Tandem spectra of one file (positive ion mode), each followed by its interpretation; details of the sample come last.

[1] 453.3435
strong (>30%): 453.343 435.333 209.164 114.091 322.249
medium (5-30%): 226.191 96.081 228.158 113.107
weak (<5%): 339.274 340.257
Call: Composition C24H45N4O4+; not identified further. Class: Lactams. Confidence 0.99. Eluted at 155 s.
Peak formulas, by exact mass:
96.081 C6H10N+
113.107 C6H13N2+
114.091 C6H12NO+
209.164 C12H21N2O+
226.191 C12H24N3O+
228.158 C12H22NO3+
322.249 C18H32N3O2+ loss of C6H13NO2
339.274 C18H35N4O2+ loss of C6H10O2
340.257 C18H34N3O3+ loss of C6H11NO
435.333 C24H43N4O3+ loss of H2O
453.343 precursor

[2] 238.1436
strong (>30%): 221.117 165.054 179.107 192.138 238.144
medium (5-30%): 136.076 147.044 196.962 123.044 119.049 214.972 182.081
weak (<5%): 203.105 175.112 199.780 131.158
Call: C13H20NO3+; most likely C13H19NO3 as [M+H]+. No structure assigned. Class: Carboxylic acids and derivatives. Confidence 0.99. Eluted at 155 s.
Possible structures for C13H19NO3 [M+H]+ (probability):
0.10 2-amino-3-[4-(2-methylpropoxy)phenyl]propanoic acid, CC(C)COc1ccc(CC(N)C(=O)O)cc1
0.90 something else
Peak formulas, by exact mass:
119.049 C8H7O+ loss of C5H13NO2
123.044 C7H7O2+ loss of C6H13NO
136.076 C8H10NO+ loss of C5H10O2
165.054 C9H9O3+ loss of C4H11N
179.107 C11H15O2+ loss of C2H5NO
182.081 C9H12NO3+ loss of C4H8
192.138 C12H18NO+ loss of CH2O2
221.117 C13H17O3+ loss of NH3
238.144 precursor

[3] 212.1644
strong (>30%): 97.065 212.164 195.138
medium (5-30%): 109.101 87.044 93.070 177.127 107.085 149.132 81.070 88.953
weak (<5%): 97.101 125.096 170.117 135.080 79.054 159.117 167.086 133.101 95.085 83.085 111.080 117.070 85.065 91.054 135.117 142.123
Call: Composition C12H22NO2+; not identified further. Confidence 0.99. Eluted at 156 s.
Peak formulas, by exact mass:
79.054 C6H7+ loss of C6H15NO2
81.070 C6H9+ loss of C6H13NO2
87.044 C4H7O2+ loss of C8H15N
93.070 C7H9+ loss of C5H13NO2
97.065 C6H9O+ loss of C6H13NO
97.101 C7H13+ loss of C5H9NO2
107.085 C8H11+ loss of C4H11NO2
109.101 C8H13+ loss of C4H9NO2
125.096 C8H13O+ loss of C4H9NO
135.080 C9H11O+ loss of C3H11NO
149.132 C11H17+ loss of CH5NO2
159.117 C12H15+ loss of 2 H2O + NH3
170.117 C9H16NO2+ loss of C3H6
177.127 C12H17O+ loss of H2O + NH3
195.138 C12H19O2+ loss of NH3
212.164 precursor

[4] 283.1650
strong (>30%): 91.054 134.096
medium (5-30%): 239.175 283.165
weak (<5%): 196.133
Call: C14H23N2O4+; most likely C14H22N2O4 as [M+H]+. No structure assigned. Class: Benzene and substituted derivatives. Confidence 0.98. Eluted at 157 s.
Possible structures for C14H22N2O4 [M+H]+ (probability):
0.14 benzyl N-[2-[2-(2-aminoethoxy)ethoxy]ethyl]carbamate, NCCOCCOCCNC(=O)OCc1ccccc1
0.86 something else
Peak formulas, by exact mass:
91.054 C7H7+ loss of C7H16N2O4
134.096 C9H12N+ loss of C5H11NO4
196.133 C11H18NO2+ loss of C3H5NO2
239.175 C13H23N2O2+ loss of CO2
283.165 precursor

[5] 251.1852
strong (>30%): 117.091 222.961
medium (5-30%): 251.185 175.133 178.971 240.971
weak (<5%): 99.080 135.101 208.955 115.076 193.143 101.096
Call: C12H27O5+; most likely C12H26O5 as [M+H]+. No structure assigned. Class: Organooxygen compounds. Confidence 0.96. Eluted at 159 s.
Possible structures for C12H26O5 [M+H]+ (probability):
0.29 CC(O)COCC(C)OC(C)COCC(C)O
0.18 Tetrapropylene glycol, CC(O)COC(C)COC(C)COC(C)CO
0.17 CC(O)COC(C)COCC(C)OCC(C)O
0.09 1-[2-[2-(2-hydroxypropoxy)propoxy]propoxy]propan-2-ol, CC(O)COCC(C)OCC(C)OCC(C)O
0.09 3-[3-[3-(3-hydroxypropoxy)propoxy]propoxy]propan-1-ol, OCCCOCCCOCCCOCCCO
0.18 something else
Peak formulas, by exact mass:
99.080 C6H11O+ loss of C6H16O4
117.091 C6H13O2+ loss of C6H14O3
135.101 C6H15O3+ loss of C6H12O2
175.133 C9H19O3+ loss of C3H8O2
251.185 precursor

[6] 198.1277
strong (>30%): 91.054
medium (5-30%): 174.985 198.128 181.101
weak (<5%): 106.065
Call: Composition C14H16N+; not identified further. Class: Benzene and substituted derivatives. Confidence 1.00. Eluted at 161 s.
Peak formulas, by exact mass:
91.054 C7H7+ loss of C7H9N
181.101 C14H13+ loss of NH3
198.128 precursor

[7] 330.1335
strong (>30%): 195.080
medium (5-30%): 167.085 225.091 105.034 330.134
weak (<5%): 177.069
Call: Ion formula probably C18H20NO5+. Confidence 0.86. Eluted at 173 s.
Peak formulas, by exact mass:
105.034 C7H5O+
167.085 C13H11+ loss of C5H9NO5
195.080 C14H11O+ loss of C4H9NO4
225.091 C15H13O2+ loss of C3H7NO3
330.134 precursor

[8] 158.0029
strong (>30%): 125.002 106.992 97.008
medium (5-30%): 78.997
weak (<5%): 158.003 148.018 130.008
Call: No annotation. Eluted at 178 s.

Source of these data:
Mass spectrometer: Q Exactive
Method: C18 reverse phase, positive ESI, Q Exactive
Run type: blank
Data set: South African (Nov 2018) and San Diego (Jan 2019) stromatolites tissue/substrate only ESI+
